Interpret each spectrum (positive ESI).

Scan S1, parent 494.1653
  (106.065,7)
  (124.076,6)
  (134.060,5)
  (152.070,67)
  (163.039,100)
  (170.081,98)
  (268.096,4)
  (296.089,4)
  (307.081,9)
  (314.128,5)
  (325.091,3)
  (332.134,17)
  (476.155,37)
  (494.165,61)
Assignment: C23H28NO11+; most likely C23H27NO11 as [M+H]+. No structure assigned. tR 3.6 min.
Chance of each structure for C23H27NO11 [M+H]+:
  Cc1ncc(COC2OC(COC(=O)C=Cc3ccc(O)c(O)c3)C(O)C(O)C2O)c(CO)c1O (in silico), p=0.13
  other, p=0.87
Annotated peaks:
  106.065 C7H8N+
  124.076 C7H10NO+
  134.060 C8H8NO+
  152.070 C8H10NO2+
  163.039 C9H7O3+
  170.081 C8H12NO3+
  307.081 C15H15O7+
  332.134 C14H22NO8+
  476.155 C23H26NO10+ (loss of H2O)
  494.165 C23H28NO11+ precursor

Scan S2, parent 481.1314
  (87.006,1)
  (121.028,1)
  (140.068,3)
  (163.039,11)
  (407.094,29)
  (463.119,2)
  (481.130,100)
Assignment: No annotation. tR 3.6 min.

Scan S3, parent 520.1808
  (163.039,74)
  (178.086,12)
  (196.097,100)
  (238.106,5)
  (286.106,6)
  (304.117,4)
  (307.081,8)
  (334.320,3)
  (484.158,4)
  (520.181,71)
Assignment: The ion is C25H30NO11+. tR 3.6 min.
Annotated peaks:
  163.039 C9H7O3+
  178.086 C10H12NO2+
  196.097 C10H14NO3+
  304.117 C16H18NO5+
  307.081 C15H15O7+
  520.181 C25H30NO11+ precursor

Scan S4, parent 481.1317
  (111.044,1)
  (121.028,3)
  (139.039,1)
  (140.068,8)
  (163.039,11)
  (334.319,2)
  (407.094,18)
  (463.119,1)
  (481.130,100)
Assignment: Unassigned. tR 3.6 min.

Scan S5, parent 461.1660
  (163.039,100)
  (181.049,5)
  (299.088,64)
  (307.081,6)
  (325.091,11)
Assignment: C20H29O12+; most likely C20H28O12 as [M+H]+. No structure assigned. tR 3.7 min.
Chance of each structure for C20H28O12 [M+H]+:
  CC(O)(CO)C(O)COC1OC(COC(=O)C=Cc2ccc(O)c(O)c2)C(O)C(O)C1O, p=0.11
  CC(O)(COC1OC(COC(=O)C=Cc2ccc(O)c(O)c2)C(O)C(O)C1O)C(O)CO (in silico), p=0.04
  other, p=0.85
Annotated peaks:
  163.039 C9H7O3+
  181.049 C9H9O4+
  325.091 C15H17O8+

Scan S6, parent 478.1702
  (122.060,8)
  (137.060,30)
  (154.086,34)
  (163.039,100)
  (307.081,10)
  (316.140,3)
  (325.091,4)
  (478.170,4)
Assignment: C23H28NO10+; most likely C23H27NO10 as [M+H]+. No structure assigned. tR 3.7 min.
Chance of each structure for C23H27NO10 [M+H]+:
  NCCc1ccc(OC2OC(COC(=O)C=Cc3ccc(O)c(O)c3)C(O)C(O)C2O)c(O)c1 (in silico), p=0.13
  NCCc1ccc(O)c(OC2OC(COC(=O)C=Cc3ccc(O)c(O)c3)C(O)C(O)C2O)c1 (in silico), p=0.06
  other, p=0.81
Annotated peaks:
  122.060 C7H8NO+
  137.060 C8H9O2+
  154.086 C8H12NO2+
  163.039 C9H7O3+
  307.081 C15H15O7+
  325.091 C15H17O8+
  478.170 C23H28NO10+ precursor

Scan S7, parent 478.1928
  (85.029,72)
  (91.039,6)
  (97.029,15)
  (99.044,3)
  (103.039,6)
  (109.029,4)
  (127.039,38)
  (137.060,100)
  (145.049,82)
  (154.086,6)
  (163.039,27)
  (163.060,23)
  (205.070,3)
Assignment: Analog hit: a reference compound | C=CCc1ccc(OC2OC(COC3OC(CO)C(O)C(O)C3O)C(O)C(O)C2O)c(O)c1 | [M+NH4]+ | delta -14.0157 | -CH2. So [M+NH4]+ of C20H28O12. The formula is firmer than the structure. tR 3.8 min.
Annotated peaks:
  85.029 C4H5O2+
  91.039 C3H7O3+
  97.029 C5H5O2+
  99.044 C5H7O2+
  109.029 C6H5O2+
  127.039 C6H7O3+
  137.060 C8H9O2+
  145.049 C6H9O4+
  163.039 C9H7O3+
  163.060 C6H11O5+

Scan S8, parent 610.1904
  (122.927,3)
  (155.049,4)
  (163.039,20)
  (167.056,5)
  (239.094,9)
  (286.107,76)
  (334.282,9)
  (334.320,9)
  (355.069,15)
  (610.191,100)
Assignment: Unassigned. tR 3.8 min.

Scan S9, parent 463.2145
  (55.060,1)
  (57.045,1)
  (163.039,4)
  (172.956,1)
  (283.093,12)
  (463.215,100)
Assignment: Not annotated. tR 3.9 min.

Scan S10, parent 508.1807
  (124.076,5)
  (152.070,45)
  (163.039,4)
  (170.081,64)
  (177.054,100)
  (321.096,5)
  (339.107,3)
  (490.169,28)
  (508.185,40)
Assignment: The ion is C24H30NO11+. tR 4.0 min.
Annotated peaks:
  124.076 C7H10NO+
  152.070 C8H10NO2+
  163.039 C9H7O3+
  170.081 C8H12NO3+
  177.054 C10H9O3+
  321.096 C16H17O7+
  490.169 C24H28NO10+ (loss of H2O)
  508.185 C24H30NO11+ precursor

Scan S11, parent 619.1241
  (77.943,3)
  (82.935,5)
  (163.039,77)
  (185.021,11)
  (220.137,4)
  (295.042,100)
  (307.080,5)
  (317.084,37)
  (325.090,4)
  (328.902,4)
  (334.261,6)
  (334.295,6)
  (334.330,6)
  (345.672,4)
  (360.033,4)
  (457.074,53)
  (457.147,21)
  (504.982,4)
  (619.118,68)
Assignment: No confident match or formula. tR 4.0 min.

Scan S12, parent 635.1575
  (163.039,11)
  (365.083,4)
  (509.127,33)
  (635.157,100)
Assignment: The ion is C27H32NaO16+. tR 4.1 min.
Annotated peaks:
  163.039 C9H7O3+
  365.083 C15H18NaO9+
  509.127 C21H26NaO13+
  635.157 C27H32NaO16+ precursor

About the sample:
Organism or sample type: Actaea racemosa
Acquired on: Orbitrap Fusion
Setting: botanical garden, adult live plants
Material: leaf
Study: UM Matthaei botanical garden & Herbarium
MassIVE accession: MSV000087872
